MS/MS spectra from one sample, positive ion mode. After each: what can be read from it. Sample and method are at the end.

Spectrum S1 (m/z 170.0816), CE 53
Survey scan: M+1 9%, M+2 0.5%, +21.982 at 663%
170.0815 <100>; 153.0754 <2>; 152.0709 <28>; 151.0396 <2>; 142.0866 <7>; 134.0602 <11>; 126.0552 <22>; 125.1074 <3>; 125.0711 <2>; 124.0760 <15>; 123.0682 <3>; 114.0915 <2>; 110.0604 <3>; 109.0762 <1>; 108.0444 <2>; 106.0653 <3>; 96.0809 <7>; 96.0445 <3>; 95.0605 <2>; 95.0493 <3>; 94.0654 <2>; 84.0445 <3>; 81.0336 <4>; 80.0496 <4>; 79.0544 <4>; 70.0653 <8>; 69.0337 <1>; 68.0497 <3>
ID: Ion formula C8H12NO3+; adduct and structure open. Estimated probability 0.98. RT = 8.2 min.
Fragment ions: m/z 68.0497 C4H6N+ | m/z 69.0337 C4H5O+ | m/z 70.0653 C4H8N+ | m/z 79.0544 C6H7+ (C2H5NO3 lost) | m/z 80.0496 C5H6N+ (C3H6O3 lost) | m/z 81.0336 C5H5O+ (C3H7NO2 lost) | m/z 84.0445 C4H6NO+ (C4H6O2 lost) | m/z 94.0654 C6H8N+ (C2H4O3 lost) | m/z 95.0493 C6H7O+ (C2H5NO2 lost) | m/z 96.0445 C5H6NO+ (C3H6O2 lost) | m/z 96.0809 C6H10N+ (C2H2O3 lost) | m/z 106.0653 C7H8N+ (CH2O2 + H2O lost) | m/z 108.0444 C6H6NO+ (C2H6O2 lost) | m/z 110.0604 C6H8NO+ (C2H4O2 lost) | m/z 114.0915 C6H12NO+ (C2O2 lost) | m/z 123.0682 C7H9NO+• | m/z 124.0760 C7H10NO+ (CH2O2 lost) | m/z 126.0552 C6H8NO2+ (C2H4O lost) | m/z 134.0602 C8H8NO+ (2 H2O lost) | m/z 142.0866 C7H12NO2+ (CO lost) | m/z 152.0709 C8H10NO2+ (H2O lost) | m/z 170.0815 C8H12NO3+ precursor

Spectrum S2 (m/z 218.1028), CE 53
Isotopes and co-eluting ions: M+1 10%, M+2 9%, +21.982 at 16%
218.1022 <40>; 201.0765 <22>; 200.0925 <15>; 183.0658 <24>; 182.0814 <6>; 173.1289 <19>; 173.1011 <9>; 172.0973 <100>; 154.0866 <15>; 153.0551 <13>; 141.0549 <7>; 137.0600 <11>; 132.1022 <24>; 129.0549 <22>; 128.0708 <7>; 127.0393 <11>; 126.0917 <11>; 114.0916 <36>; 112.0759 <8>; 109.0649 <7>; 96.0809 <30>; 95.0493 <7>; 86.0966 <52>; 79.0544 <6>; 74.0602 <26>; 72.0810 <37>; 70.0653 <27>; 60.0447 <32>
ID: Likely formula C9H15NO5 ([M+H]+, ion C9H16NO5+). Estimated probability 0.87. RT = 8.4 min.
Fragment ions: m/z 60.0447 C2H6NO+ | m/z 70.0653 C4H8N+ | m/z 72.0810 C4H10N+ | m/z 74.0602 C3H8NO+ | m/z 79.0544 C6H7+ | m/z 86.0966 C5H12N+ | m/z 95.0493 C6H7O+ | m/z 96.0809 C6H10N+ | m/z 109.0649 C7H9O+ | m/z 112.0759 C6H10NO+ | m/z 114.0916 C6H12NO+ | m/z 126.0917 C7H12NO+ (C2H4O4 lost) | m/z 127.0393 C6H7O3+ (C3H9NO2 lost) | m/z 128.0708 C6H10NO2+ (C3H6O3 lost) | m/z 129.0549 C6H9O3+ (C3H7NO2 lost) | m/z 132.1022 C6H14NO2+ (C3H2O3 lost) | m/z 137.0600 C8H9O2+ (CH7NO3 lost) | m/z 141.0549 C7H9O3+ (C2H7NO2 lost) | m/z 153.0551 C8H9O3+ (CH7NO2 lost) | m/z 154.0866 C8H12NO2+ (CH2O2 + H2O lost) | m/z 172.0973 C8H14NO3+ (CH2O2 lost) | m/z 182.0814 C9H12NO3+ (2 H2O lost) | m/z 183.0658 C9H11O4+ (H2O + NH3 lost) | m/z 200.0925 C9H14NO4+ (H2O lost) | m/z 201.0765 C9H13O5+ (NH3 lost) | m/z 218.1022 C9H16NO5+ precursor

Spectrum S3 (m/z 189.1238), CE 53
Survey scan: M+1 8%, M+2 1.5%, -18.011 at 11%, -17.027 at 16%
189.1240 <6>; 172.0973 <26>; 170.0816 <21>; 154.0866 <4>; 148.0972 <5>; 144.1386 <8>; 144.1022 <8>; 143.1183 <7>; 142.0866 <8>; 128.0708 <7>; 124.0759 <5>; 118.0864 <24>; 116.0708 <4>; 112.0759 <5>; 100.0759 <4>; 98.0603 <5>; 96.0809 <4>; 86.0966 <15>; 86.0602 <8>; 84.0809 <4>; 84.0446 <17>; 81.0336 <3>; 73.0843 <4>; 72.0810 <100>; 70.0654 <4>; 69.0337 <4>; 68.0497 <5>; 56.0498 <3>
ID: Ion formula C8H17N2O3+; adduct and structure open. Estimated probability 1.00. RT = 8.3 min.
Fragment ions: m/z 68.0497 C4H6N+ | m/z 70.0654 C4H8N+ | m/z 72.0810 C4H10N+ | m/z 84.0446 C4H6NO+ | m/z 86.0602 C4H8NO+ | m/z 86.0966 C5H12N+ | m/z 96.0809 C6H10N+ (C2H7NO3 lost) | m/z 98.0603 C5H8NO+ (C3H9NO2 lost) | m/z 100.0759 C5H10NO+ (C3H7NO2 lost) | m/z 112.0759 C6H10NO+ (C2H7NO2 lost) | m/z 116.0708 C5H10NO2+ (C3H7NO lost) | m/z 118.0864 C5H12NO2+ (C3H5NO lost) | m/z 124.0759 C7H10NO+ (CH7NO2 lost) | m/z 128.0708 C6H10NO2+ (C2H7NO lost) | m/z 142.0866 C7H12NO2+ (CH5NO lost) | m/z 143.1183 C7H15N2O+ (CH2O2 lost) | m/z 144.1022 C7H14NO2+ (CH3NO lost) | m/z 148.0972 C6H14NO3+ (C2H3N lost) | m/z 172.0973 C8H14NO3+ (NH3 lost) | m/z 189.1240 C8H17N2O3+ precursor

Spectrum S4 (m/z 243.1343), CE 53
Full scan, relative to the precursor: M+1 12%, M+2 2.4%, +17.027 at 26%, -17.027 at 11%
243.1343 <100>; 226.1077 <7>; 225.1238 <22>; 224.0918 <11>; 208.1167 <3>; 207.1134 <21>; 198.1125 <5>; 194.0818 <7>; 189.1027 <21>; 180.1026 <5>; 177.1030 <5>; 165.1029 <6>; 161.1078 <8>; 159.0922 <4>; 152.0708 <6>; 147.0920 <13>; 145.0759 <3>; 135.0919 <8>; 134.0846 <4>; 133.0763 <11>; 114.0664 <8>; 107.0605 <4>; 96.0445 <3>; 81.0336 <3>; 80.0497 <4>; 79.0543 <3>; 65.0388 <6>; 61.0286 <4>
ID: Ion formula C11H19N2O4+; adduct and structure open. Estimated probability 0.96. RT = 8.1 min.
Fragment ions: m/z 61.0286 C2H5O2+ | m/z 65.0388 C5H5+ | m/z 79.0543 C6H7+ | m/z 80.0497 C5H6N+ | m/z 81.0336 C5H5O+ | m/z 96.0445 C5H6NO+ | m/z 107.0605 C6H7N2+ | m/z 133.0763 C8H9N2+ | m/z 134.0846 C8H10N2+• | m/z 135.0919 C8H11N2+ | m/z 145.0759 C9H9N2+ (C2H10O4 lost) | m/z 147.0920 C9H11N2+ (C2H8O4 lost) | m/z 152.0708 C8H10NO2+ (C3H9NO2 lost) | m/z 159.0922 C10H11N2+ (CH8O4 lost) | m/z 161.1078 C10H13N2+ (CH6O4 lost) | m/z 165.1029 C9H13N2O+ (C2H6O3 lost) | m/z 177.1030 C10H13N2O+ (CH6O3 lost) | m/z 180.1026 C10H14NO2+ (CH5NO2 lost) | m/z 189.1027 C11H13N2O+ (3 H2O lost) | m/z 194.0818 C10H12NO3+ (CH7NO lost) | m/z 198.1125 C10H16NO3+ (CH3NO lost) | m/z 207.1134 C11H15N2O2+ (2 H2O lost) | m/z 225.1238 C11H17N2O3+ (H2O lost) | m/z 226.1077 C11H16NO4+ (NH3 lost) | m/z 243.1343 C11H19N2O4+ precursor

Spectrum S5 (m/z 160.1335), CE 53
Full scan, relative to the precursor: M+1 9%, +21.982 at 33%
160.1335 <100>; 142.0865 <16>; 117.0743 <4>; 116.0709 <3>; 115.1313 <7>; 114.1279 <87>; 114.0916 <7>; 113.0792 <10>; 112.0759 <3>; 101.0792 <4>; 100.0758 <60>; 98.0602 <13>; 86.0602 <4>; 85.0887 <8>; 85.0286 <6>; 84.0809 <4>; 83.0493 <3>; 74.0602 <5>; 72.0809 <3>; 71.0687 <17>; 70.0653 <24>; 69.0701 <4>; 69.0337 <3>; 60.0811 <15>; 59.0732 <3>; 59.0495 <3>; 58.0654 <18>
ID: Ion formula C8H18NO2+; adduct and structure open. Estimated probability 0.99. RT = 8.3 min.
Fragment ions: m/z 58.0654 C3H8N+ | m/z 60.0811 C3H10N+ | m/z 69.0701 C5H9+ (C3H9NO2 lost) | m/z 70.0653 C4H8N+ (C4H10O2 lost) | m/z 74.0602 C3H8NO+ (C5H10O lost) | m/z 84.0809 C5H10N+ (C3H8O2 lost) | m/z 85.0286 C4H5O2+ (C4H13N lost) | m/z 86.0602 C4H8NO+ (C4H10O lost) | m/z 98.0602 C5H8NO+ (C3H10O lost) | m/z 100.0758 C5H10NO+ (C3H8O lost) | m/z 114.0916 C6H12NO+ (C2H6O lost) | m/z 114.1279 C7H16N+ (CH2O2 lost) | m/z 160.1335 C8H18NO2+ precursor

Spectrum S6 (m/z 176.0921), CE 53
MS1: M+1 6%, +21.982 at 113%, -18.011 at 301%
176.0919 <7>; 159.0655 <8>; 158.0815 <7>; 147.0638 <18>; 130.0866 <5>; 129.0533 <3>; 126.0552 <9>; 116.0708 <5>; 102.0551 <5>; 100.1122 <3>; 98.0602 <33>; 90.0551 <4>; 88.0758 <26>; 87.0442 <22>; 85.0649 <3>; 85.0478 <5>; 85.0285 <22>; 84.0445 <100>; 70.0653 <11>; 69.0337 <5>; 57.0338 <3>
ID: Likely formula C7H13NO4 ([M+H]+, ion C7H14NO4+). Estimated probability 0.96. RT = 8.2 min.
Possible structures for C7H13NO4 [M+H]+ (probability): 8% dimethyl 2-aminopentanedioate, COC(=O)CCC(N)C(=O)OC | 7% Poly(gamma-ethyl L-glutamate), CCOC(=O)CCC(N)C(=O)O | 85% other
Fragment ions: m/z 69.0337 C4H5O+ | m/z 70.0653 C4H8N+ | m/z 84.0445 C4H6NO+ (C3H8O3 lost) | m/z 85.0285 C4H5O2+ (C3H9NO2 lost) | m/z 87.0442 C4H7O2+ (C3H7NO2 lost) | m/z 88.0758 C4H10NO+ (C3H4O3 lost) | m/z 90.0551 C3H8NO2+ (C4H6O2 lost) | m/z 98.0602 C5H8NO+ (C2H6O3 lost) | m/z 102.0551 C4H8NO2+ (C3H6O2 lost) | m/z 116.0708 C5H10NO2+ (C2H4O2 lost) | m/z 126.0552 C6H8NO2+ (CH6O2 lost) | m/z 130.0866 C6H12NO2+ (CH2O2 lost) | m/z 158.0815 C7H12NO3+ (H2O lost) | m/z 159.0655 C7H11O4+ (NH3 lost) | m/z 176.0919 C7H14NO4+ precursor

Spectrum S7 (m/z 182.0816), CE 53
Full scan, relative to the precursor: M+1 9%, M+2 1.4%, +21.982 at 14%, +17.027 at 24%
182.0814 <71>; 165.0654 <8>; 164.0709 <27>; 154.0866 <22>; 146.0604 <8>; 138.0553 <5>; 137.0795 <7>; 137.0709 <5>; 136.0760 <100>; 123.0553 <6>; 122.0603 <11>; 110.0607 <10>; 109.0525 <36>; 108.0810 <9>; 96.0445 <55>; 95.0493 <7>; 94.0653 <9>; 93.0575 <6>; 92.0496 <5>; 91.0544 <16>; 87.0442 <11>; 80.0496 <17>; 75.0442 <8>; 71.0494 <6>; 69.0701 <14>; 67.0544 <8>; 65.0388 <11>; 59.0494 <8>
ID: Ion formula C9H12NO3+; adduct and structure open. Possibly formed in the source. Estimated probability 0.99. RT = 8.4 min.
Fragment ions: m/z 59.0494 C3H7O+ | m/z 65.0388 C5H5+ | m/z 67.0544 C5H7+ | m/z 69.0701 C5H9+ | m/z 71.0494 C4H7O+ | m/z 75.0442 C3H7O2+ | m/z 80.0496 C5H6N+ | m/z 87.0442 C4H7O2+ (C5H5NO lost) | m/z 91.0544 C7H7+ (C2H5NO3 lost) | m/z 92.0496 C6H6N+ (C3H6O3 lost) | m/z 94.0653 C6H8N+ (C3H4O3 lost) | m/z 95.0493 C6H7O+ (C3H5NO2 lost) | m/z 96.0445 C5H6NO+ (C4H6O2 lost) | m/z 108.0810 C7H10N+ (C2H2O3 lost) | m/z 109.0525 C6H7NO+• | m/z 110.0607 C6H8NO+ (C3H4O2 lost) | m/z 122.0603 C7H8NO+ (C2H4O2 lost) | m/z 136.0760 C8H10NO+ (CH2O2 lost) | m/z 138.0553 C7H8NO2+ (C2H4O lost) | m/z 146.0604 C9H8NO+ (2 H2O lost) | m/z 154.0866 C8H12NO2+ (CO lost) | m/z 164.0709 C9H10NO2+ (H2O lost) | m/z 182.0814 C9H12NO3+ precursor

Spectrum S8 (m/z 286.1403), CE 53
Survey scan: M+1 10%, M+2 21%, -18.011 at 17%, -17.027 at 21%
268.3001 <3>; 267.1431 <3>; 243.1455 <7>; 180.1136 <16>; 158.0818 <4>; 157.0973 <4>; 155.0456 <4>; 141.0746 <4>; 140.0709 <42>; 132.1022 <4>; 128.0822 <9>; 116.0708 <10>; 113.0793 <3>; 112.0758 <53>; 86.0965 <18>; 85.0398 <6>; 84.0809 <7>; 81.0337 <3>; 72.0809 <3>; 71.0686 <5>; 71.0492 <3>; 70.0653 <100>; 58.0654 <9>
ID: Likely formula C12H19N3O5 ([M+H]+, ion C12H20N3O5+). Estimated probability 0.96. RT = 8.4 min.
Fragment ions: m/z 58.0654 C3H8N+ | m/z 70.0653 C4H8N+ | m/z 84.0809 C5H10N+ | m/z 85.0398 C3H5N2O+ | m/z 86.0965 C5H12N+ | m/z 112.0758 C6H10NO+ | m/z 116.0708 C5H10NO2+ | m/z 128.0822 C5H10N3O+ | m/z 140.0709 C7H10NO2+ | m/z 155.0456 C6H7N2O3+ | m/z 180.1136 C9H14N3O+

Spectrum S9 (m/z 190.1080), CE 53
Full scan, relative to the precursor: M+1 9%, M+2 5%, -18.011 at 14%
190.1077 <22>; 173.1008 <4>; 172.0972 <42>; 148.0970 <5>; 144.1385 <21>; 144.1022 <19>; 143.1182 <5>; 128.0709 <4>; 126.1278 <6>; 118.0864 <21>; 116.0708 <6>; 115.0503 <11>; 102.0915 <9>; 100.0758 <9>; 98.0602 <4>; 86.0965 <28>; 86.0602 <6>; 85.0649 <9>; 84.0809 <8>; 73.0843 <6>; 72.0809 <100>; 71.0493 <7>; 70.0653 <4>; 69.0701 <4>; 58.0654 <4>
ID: Ion formula C8H16NO4+; adduct and structure open. Likely class: Carboxylic acids and derivatives. Estimated probability 1.00. RT = 8.2 min.
Fragment ions: m/z 71.0493 C4H7O+ | m/z 72.0809 C4H10N+ | m/z 84.0809 C5H10N+ | m/z 85.0649 C5H9O+ | m/z 86.0602 C4H8NO+ | m/z 86.0965 C5H12N+ | m/z 100.0758 C5H10NO+ (C3H6O3 lost) | m/z 102.0915 C5H12NO+ (C3H4O3 lost) | m/z 116.0708 C5H10NO2+ (C3H6O2 lost) | m/z 118.0864 C5H12NO2+ (C3H4O2 lost) | m/z 128.0709 C6H10NO2+ (C2H6O2 lost) | m/z 144.1022 C7H14NO2+ (CH2O2 lost) | m/z 148.0970 C6H14NO3+ (C2H2O lost) | m/z 172.0972 C8H14NO3+ (H2O lost) | m/z 190.1077 C8H16NO4+ precursor

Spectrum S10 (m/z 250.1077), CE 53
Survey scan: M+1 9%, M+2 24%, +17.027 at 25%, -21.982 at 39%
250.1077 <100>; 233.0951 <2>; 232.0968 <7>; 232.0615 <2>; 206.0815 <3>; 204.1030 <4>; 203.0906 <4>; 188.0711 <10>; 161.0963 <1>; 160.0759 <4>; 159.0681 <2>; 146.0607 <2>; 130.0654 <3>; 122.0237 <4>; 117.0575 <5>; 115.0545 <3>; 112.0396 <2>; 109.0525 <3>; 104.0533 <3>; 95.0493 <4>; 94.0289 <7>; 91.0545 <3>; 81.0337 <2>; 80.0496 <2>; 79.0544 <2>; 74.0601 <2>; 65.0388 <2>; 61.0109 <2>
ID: Tentative composition C13H16NO4+. Estimated probability 0.82. RT = 8.1 min.
Fragment ions: m/z 65.0388 C5H5+ | m/z 74.0601 C3H8NO+ | m/z 79.0544 C6H7+ | m/z 80.0496 C5H6N+ | m/z 81.0337 C5H5O+ | m/z 91.0545 C7H7+ | m/z 94.0289 C5H4NO+ | m/z 95.0493 C6H7O+ | m/z 109.0525 C6H7NO+• | m/z 112.0396 C5H6NO2+ | m/z 115.0545 C9H7+ | m/z 117.0575 C8H7N+• | m/z 122.0237 C6H4NO2+ | m/z 130.0654 C9H8N+ | m/z 146.0607 C9H8NO+ | m/z 159.0681 C10H9NO+• | m/z 160.0759 C10H10NO+ (C3H6O3 lost) | m/z 161.0963 C11H13O+ (C2H3NO3 lost) | m/z 188.0711 C11H10NO2+ (C2H6O2 lost) | m/z 204.1030 C12H14NO2+ (CH2O2 lost) | m/z 206.0815 C11H12NO3+ (C2H4O lost) | m/z 232.0968 C13H14NO3+ (H2O lost) | m/z 250.1077 C13H16NO4+ precursor

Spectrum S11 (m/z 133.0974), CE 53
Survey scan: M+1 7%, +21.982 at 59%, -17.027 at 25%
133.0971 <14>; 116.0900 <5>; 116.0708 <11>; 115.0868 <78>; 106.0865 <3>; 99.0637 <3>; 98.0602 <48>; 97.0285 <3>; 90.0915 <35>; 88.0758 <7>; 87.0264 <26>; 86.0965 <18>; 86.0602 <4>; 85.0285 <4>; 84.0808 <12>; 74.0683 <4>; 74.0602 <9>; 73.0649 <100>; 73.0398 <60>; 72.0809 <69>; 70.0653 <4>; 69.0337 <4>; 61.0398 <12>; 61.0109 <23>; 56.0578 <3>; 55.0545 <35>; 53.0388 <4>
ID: Likely formula C5H12N2O2 ([M+H]+, ion C5H13N2O2+). Estimated probability 0.95. RT = 8.2 min.
Possible structures for C5H12N2O2 [M+H]+ (probability): 19% 4-hydroxybutylurea, NC(=O)NCCCCO (in silico) | 81% other
Fragment ions: m/z 53.0388 C4H5+ (CH8N2O2 lost) | m/z 55.0545 C4H7+ (CH6N2O2 lost) | m/z 69.0337 C4H5O+ (CH8N2O lost) | m/z 72.0809 C4H10N+ (CH3NO2 lost) | m/z 73.0398 C2H5N2O+ (C3H8O lost) | m/z 73.0649 C4H9O+ (CH4N2O lost) | m/z 74.0602 C3H8NO+ (C2H5NO lost) | m/z 88.0758 C4H10NO+ (CH3NO lost) | m/z 90.0915 C4H12NO+ (HNCO lost) | m/z 98.0602 C5H8NO+ (H2O + NH3 lost) | m/z 115.0868 C5H11N2O+ (H2O lost) | m/z 116.0708 C5H10NO2+ (NH3 lost) | m/z 133.0971 C5H13N2O2+ precursor

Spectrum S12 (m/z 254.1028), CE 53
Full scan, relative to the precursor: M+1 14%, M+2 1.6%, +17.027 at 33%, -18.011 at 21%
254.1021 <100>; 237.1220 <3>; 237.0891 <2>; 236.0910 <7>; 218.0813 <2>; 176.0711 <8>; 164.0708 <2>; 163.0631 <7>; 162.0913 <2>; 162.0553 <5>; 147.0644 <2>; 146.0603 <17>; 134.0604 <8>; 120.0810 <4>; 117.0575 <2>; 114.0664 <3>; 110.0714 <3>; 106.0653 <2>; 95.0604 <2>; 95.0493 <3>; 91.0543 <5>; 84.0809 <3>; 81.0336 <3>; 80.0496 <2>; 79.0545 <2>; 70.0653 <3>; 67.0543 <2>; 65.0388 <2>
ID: Likely formula C12H15NO5 ([M+H]+, ion C12H16NO5+). Estimated probability 0.75. RT = 8.3 min.
Possible structures for C12H15NO5 [M+H]+ (probability): 21% O=Cc1ccc2n1CC1(CC(O)C(O)CO1)OC2 | 18% O=Cc1ccc2n1CC1(CC(O)C(CO)O1)OC2 | 13% O=Cc1ccc2n1CC1(CC2)OC(O)C(CO)O1 | 48% other
Fragment ions: m/z 65.0388 C5H5+ | m/z 67.0543 C5H7+ | m/z 70.0653 C4H8N+ | m/z 79.0545 C6H7+ | m/z 80.0496 C5H6N+ | m/z 81.0336 C5H5O+ | m/z 84.0809 C5H10N+ | m/z 91.0543 C7H7+ | m/z 95.0493 C6H7O+ | m/z 106.0653 C7H8N+ | m/z 117.0575 C8H7N+• | m/z 120.0810 C8H10N+ | m/z 134.0604 C8H8NO+ | m/z 146.0603 C9H8NO+ | m/z 162.0553 C9H8NO2+ (C3H8O3 lost) | m/z 162.0913 C10H12NO+ (C2H4O4 lost) | m/z 163.0631 C9H9NO2+• | m/z 164.0708 C9H10NO2+ (C3H6O3 lost) | m/z 176.0711 C10H10NO2+ (C2H6O3 lost) | m/z 218.0813 C12H12NO3+ (2 H2O lost) | m/z 254.1021 C12H16NO5+ precursor

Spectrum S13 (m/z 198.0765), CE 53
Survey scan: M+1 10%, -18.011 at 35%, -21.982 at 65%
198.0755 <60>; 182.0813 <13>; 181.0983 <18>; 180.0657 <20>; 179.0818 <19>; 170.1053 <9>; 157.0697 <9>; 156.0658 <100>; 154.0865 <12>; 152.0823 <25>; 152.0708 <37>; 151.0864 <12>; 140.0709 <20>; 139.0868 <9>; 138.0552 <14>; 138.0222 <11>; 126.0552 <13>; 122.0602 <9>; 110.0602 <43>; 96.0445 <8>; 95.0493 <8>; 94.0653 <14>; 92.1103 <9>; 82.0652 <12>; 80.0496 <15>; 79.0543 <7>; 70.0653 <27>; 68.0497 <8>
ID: Ion formula C9H12NO4+; adduct and structure open. Estimated probability 0.98. RT = 8.1 min.
Fragment ions: m/z 68.0497 C4H6N+ | m/z 70.0653 C4H8N+ | m/z 79.0543 C6H7+ | m/z 80.0496 C5H6N+ | m/z 82.0652 C5H8N+ | m/z 94.0653 C6H8N+ | m/z 95.0493 C6H7O+ | m/z 96.0445 C5H6NO+ | m/z 110.0602 C6H8NO+ (C3H4O3 lost) | m/z 122.0602 C7H8NO+ (C2H4O3 lost) | m/z 126.0552 C6H8NO2+ (C3H4O2 lost) | m/z 138.0552 C7H8NO2+ (C2H4O2 lost) | m/z 140.0709 C7H10NO2+ (C2H2O2 lost) | m/z 152.0708 C8H10NO2+ (CH2O2 lost) | m/z 154.0865 C8H12NO2+ (CO2 lost) | m/z 156.0658 C7H10NO3+ (C2H2O lost) | m/z 180.0657 C9H10NO3+ (H2O lost) | m/z 198.0755 C9H12NO4+ precursor

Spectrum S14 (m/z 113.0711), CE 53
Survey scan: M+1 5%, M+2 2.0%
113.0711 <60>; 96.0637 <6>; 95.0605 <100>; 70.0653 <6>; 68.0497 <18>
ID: Likely formula C5H8N2O ([M+H]+, ion C5H9N2O+). Likely class: Azoles. Estimated probability 0.97. RT = 8.2 min.
Possible structures for C5H8N2O [M+H]+ (probability): 25% OCCc1c[nH]cn1 | 75% other
Fragment ions: m/z 68.0497 C4H6N+ (CH3NO lost) | m/z 70.0653 C4H8N+ (HNCO lost) | m/z 95.0605 C5H7N2+ (H2O lost) | m/z 113.0711 C5H9N2O+ precursor

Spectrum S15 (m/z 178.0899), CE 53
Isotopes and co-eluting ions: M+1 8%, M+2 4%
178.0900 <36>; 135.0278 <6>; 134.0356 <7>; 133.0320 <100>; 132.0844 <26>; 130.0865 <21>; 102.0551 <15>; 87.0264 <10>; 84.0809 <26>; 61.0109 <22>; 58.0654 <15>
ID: Ion formula C7H16NO2S+; adduct and structure open. Likely class: Carboxylic acids and derivatives. Estimated probability 1.00. RT = 8.3 min.
Fragment ions: m/z 58.0654 C3H8N+ | m/z 61.0109 C2H5S+ | m/z 84.0809 C5H10N+ (C2H6O2S lost) | m/z 87.0264 C4H7S+ (C3H9NO2 lost) | m/z 102.0551 C4H8NO2+ (C3H8S lost) | m/z 130.0865 C6H12NO2+ (CH4S lost) | m/z 132.0844 C6H14NS+ (CH2O2 lost) | m/z 133.0320 C5H9O2S+ (C2H7N lost) | m/z 178.0900 C7H16NO2S+ precursor

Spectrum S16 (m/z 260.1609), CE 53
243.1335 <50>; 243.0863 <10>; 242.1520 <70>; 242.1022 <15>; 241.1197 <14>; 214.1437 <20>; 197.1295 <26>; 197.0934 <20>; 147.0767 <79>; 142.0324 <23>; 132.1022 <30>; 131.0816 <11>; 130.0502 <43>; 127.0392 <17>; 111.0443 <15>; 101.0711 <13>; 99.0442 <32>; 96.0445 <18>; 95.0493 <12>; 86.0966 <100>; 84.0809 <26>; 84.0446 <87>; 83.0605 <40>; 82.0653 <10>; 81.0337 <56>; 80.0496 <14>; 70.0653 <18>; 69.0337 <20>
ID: Likely formula C11H21N3O4 ([M+H]+, ion C11H22N3O4+). Likely class: Carboxylic acids and derivatives. Estimated probability 0.92. RT = 8.4 min.
Possible structures for C11H21N3O4 [M+H]+ (probability): 6% Gln-Ile, CCC(C)C(NC(=O)C(N)CCC(N)=O)C(=O)O | 5% Gln-Leu, CC(C)CC(NC(=O)C(N)CCC(N)=O)C(=O)O | 89% other
Fragment ions: m/z 69.0337 C4H5O+ | m/z 70.0653 C4H8N+ | m/z 80.0496 C5H6N+ | m/z 81.0337 C5H5O+ | m/z 82.0653 C5H8N+ | m/z 83.0605 C4H7N2+ | m/z 84.0446 C4H6NO+ | m/z 84.0809 C5H10N+ | m/z 86.0966 C5H12N+ | m/z 95.0493 C6H7O+ | m/z 96.0445 C5H6NO+ | m/z 99.0442 C5H7O2+ | m/z 101.0711 C4H9N2O+ | m/z 111.0443 C6H7O2+ | m/z 127.0392 C6H7O3+ | m/z 130.0502 C5H8NO3+ | m/z 131.0816 C5H11N2O2+ | m/z 132.1022 C6H14NO2+ | m/z 147.0767 C5H11N2O3+ | m/z 197.0934 C9H13N2O3+ (C2H9NO lost) | m/z 197.1295 C10H17N2O2+ (CH5NO2 lost) | m/z 243.1335 C11H19N2O4+ (NH3 lost)

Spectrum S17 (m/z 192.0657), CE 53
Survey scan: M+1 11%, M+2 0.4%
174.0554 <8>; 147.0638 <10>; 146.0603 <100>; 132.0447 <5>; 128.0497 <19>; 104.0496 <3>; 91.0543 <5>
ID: Neutral formula C10H9NO3 ([M+H]+); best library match (2-oxo-2,3-dihydro-1H-indol-3-yl)acetic acid, SMILES O=C(O)CC1C(=O)Nc2ccccc21. Alternative with the same formula: 2-oxo-1,2,3,4-tetrahydroquinoline-4-carboxylic acid (O=C1CC(C(=O)O)c2ccccc2N1). RT = 8.2 min.
Fragment ions: m/z 91.0543 C7H7+ | m/z 104.0496 C7H6N+ (C3H4O3 lost) | m/z 128.0497 C9H6N+ (CH2O2 + H2O lost) | m/z 132.0447 C8H6NO+ (C2H4O2 lost) | m/z 146.0603 C9H8NO+ (CH2O2 lost) | m/z 174.0554 C10H8NO2+ (H2O lost)

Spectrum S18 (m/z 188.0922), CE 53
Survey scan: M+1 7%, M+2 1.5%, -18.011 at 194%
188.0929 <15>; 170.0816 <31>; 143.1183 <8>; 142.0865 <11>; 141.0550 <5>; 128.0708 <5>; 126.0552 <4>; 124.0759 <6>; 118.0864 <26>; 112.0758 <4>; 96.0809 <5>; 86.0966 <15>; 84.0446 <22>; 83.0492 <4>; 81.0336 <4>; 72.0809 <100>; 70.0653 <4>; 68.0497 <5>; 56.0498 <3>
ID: Ion formula C8H14NO4+; adduct and structure open. This ion alone may not settle the call. Estimated probability 0.96. RT = 8.3 min.
Fragment ions: m/z 68.0497 C4H6N+ | m/z 72.0809 C4H10N+ | m/z 81.0336 C5H5O+ | m/z 83.0492 C5H7O+ | m/z 84.0446 C4H6NO+ | m/z 86.0966 C5H12N+ | m/z 96.0809 C6H10N+ (C2H4O4 lost) | m/z 118.0864 C5H12NO2+ (C3H2O2 lost) | m/z 124.0759 C7H10NO+ (CH2O2 + H2O lost) | m/z 128.0708 C6H10NO2+ (C2H4O2 lost) | m/z 141.0550 C7H9O3+ (CH5NO lost) | m/z 142.0865 C7H12NO2+ (CH2O2 lost) | m/z 170.0816 C8H12NO3+ (H2O lost) | m/z 188.0929 C8H14NO4+ precursor

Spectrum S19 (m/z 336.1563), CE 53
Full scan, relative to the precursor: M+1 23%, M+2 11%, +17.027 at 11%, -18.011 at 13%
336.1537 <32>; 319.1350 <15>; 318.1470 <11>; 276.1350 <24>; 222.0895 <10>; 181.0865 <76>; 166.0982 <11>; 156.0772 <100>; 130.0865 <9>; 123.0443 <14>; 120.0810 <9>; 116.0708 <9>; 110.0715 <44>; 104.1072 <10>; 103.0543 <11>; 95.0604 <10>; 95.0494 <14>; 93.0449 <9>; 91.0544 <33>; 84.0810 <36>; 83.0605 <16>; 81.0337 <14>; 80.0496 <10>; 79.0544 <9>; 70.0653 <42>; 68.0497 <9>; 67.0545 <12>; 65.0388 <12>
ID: Likely formula C16H21N3O5 ([M+H]+, ion C16H22N3O5+). Estimated probability 0.85. RT = 8.4 min.
Fragment ions: m/z 65.0388 C5H5+ | m/z 67.0545 C5H7+ | m/z 68.0497 C4H6N+ | m/z 70.0653 C4H8N+ | m/z 79.0544 C6H7+ | m/z 80.0496 C5H6N+ | m/z 81.0337 C5H5O+ | m/z 83.0605 C4H7N2+ | m/z 84.0810 C5H10N+ | m/z 91.0544 C7H7+ | m/z 93.0449 C5H5N2+ | m/z 95.0494 C6H7O+ | m/z 95.0604 C5H7N2+ | m/z 103.0543 C8H7+ | m/z 104.1072 C5H14NO+ | m/z 110.0715 C5H8N3+ | m/z 116.0708 C5H10NO2+ | m/z 120.0810 C8H10N+ | m/z 123.0443 C7H7O2+ | m/z 130.0865 C6H12NO2+ | m/z 156.0772 C6H10N3O2+ | m/z 166.0982 C8H12N3O+ | m/z 181.0865 C10H13O3+ | m/z 222.0895 C12H14O4+• | m/z 276.1350 C14H18N3O3+ (C2H4O2 lost) | m/z 336.1537 C16H22N3O5+ precursor

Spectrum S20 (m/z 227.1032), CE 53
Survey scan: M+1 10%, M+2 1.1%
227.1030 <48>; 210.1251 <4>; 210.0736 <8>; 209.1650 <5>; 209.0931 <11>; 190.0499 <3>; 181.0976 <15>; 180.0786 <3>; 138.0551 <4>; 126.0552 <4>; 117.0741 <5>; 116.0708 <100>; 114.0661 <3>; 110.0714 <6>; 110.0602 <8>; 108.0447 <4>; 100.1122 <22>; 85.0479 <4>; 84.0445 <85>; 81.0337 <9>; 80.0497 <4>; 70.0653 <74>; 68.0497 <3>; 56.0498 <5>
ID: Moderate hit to PyroGlu-Pro, O=C1CCC(C(=O)N2CCCC2C(=O)O)N1; C10H14N2O4 as [M+H]+. The formula is firmer than the structure. Belongs to Organic acids and derivatives > Carboxylic acids and derivatives. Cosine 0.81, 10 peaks. RT = 8.3 min.
Fragment ions: m/z 56.0498 C3H6N+ | m/z 70.0653 C4H8N+ | m/z 84.0445 C4H6NO+ | m/z 110.0602 C6H8NO+ | m/z 116.0708 C5H10NO2+ | m/z 126.0552 C6H8NO2+ | m/z 138.0551 C7H8NO2+ (C3H7NO2 lost) | m/z 181.0976 C9H13N2O2+ (CH2O2 lost) | m/z 209.0931 C10H13N2O3+ (H2O lost) | m/z 227.1030 C10H15N2O4+ precursor

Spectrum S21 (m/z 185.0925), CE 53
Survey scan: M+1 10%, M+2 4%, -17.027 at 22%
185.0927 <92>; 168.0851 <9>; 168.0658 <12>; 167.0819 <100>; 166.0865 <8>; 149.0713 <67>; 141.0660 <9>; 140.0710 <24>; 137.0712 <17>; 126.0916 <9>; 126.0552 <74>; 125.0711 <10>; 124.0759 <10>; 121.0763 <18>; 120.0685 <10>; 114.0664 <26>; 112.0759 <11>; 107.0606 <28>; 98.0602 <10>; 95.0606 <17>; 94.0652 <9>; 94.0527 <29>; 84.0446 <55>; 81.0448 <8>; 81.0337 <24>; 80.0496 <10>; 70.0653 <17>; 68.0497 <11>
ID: Ion formula C8H13N2O3+; adduct and structure open. Estimated probability 0.99. RT = 8.3 min.
Fragment ions: m/z 68.0497 C4H6N+ | m/z 70.0653 C4H8N+ | m/z 80.0496 C5H6N+ | m/z 81.0337 C5H5O+ | m/z 81.0448 C4H5N2+ | m/z 84.0446 C4H6NO+ | m/z 94.0527 C5H6N2+• | m/z 94.0652 C6H8N+ (C2H5NO3 lost) | m/z 95.0606 C5H7N2+ (C3H6O3 lost) | m/z 98.0602 C5H8NO+ (C3H5NO2 lost) | m/z 107.0606 C6H7N2+ (C2H6O3 lost) | m/z 112.0759 C6H10NO+ (C2H3NO2 lost) | m/z 120.0685 C7H8N2+• | m/z 121.0763 C7H9N2+ (CH2O2 + H2O lost) | m/z 124.0759 C7H10NO+ (CH3NO2 lost) | m/z 125.0711 C6H9N2O+ (C2H4O2 lost) | m/z 126.0552 C6H8NO2+ (C2H5NO lost) | m/z 126.0916 C7H12NO+ (CHNO2 lost) | m/z 137.0712 C7H9N2O+ (CH4O2 lost) | m/z 140.0710 C7H10NO2+ (CH3NO lost) | m/z 141.0660 C6H9N2O2+ (C2H4O lost) | m/z 149.0713 C8H9N2O+ (2 H2O lost) | m/z 167.0819 C8H11N2O2+ (H2O lost) | m/z 168.0658 C8H10NO3+ (NH3 lost) | m/z 185.0927 C8H13N2O3+ precursor

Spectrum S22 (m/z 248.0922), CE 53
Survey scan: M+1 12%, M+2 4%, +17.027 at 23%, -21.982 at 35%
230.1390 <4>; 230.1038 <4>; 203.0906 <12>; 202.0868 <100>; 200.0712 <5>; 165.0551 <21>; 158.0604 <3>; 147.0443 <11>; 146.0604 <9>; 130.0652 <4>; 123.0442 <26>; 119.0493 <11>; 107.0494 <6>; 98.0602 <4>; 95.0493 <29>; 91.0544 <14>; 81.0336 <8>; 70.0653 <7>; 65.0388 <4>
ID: Likely formula C13H13NO4 ([M+H]+, ion C13H14NO4+). Estimated probability 0.90. RT = 8.2 min.
Possible structures for C13H13NO4 [M+H]+ (probability): 30% 2-(but-2-ynoylamino)-3-(4-hydroxyphenyl)propanoic acid, CC#CC(=O)NC(Cc1ccc(O)cc1)C(=O)O | 70% other
Fragment ions: m/z 70.0653 C4H8N+ | m/z 81.0336 C5H5O+ | m/z 91.0544 C7H7+ | m/z 95.0493 C6H7O+ | m/z 107.0494 C7H7O+ | m/z 119.0493 C8H7O+ | m/z 123.0442 C7H7O2+ | m/z 130.0652 C9H8N+ | m/z 146.0604 C9H8NO+ | m/z 147.0443 C9H7O2+ | m/z 165.0551 C9H9O3+ (C4H5NO lost) | m/z 200.0712 C12H10NO2+ (CH4O2 lost) | m/z 202.0868 C12H12NO2+ (CH2O2 lost)

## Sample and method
Study organism: Mus musculus
Instrument: Thermo Q Exactive Orbitrap
Preparation in this study: Stool homogenized in 50% acetonitrile, extracted with cold methanol containing labelled internal standards; 10 uL injected on HILIC (ZIC-pHILIC) LC-MS, Q Exactive Orbitrap, full scan with polarity switching, 85-1275 m/z; IDEOM processing.
Sample metadata: chromatography: HILIC; Merck SeQuant ZIC-pHILIC (150 x 2.1mm,5um); material: Feces
Project: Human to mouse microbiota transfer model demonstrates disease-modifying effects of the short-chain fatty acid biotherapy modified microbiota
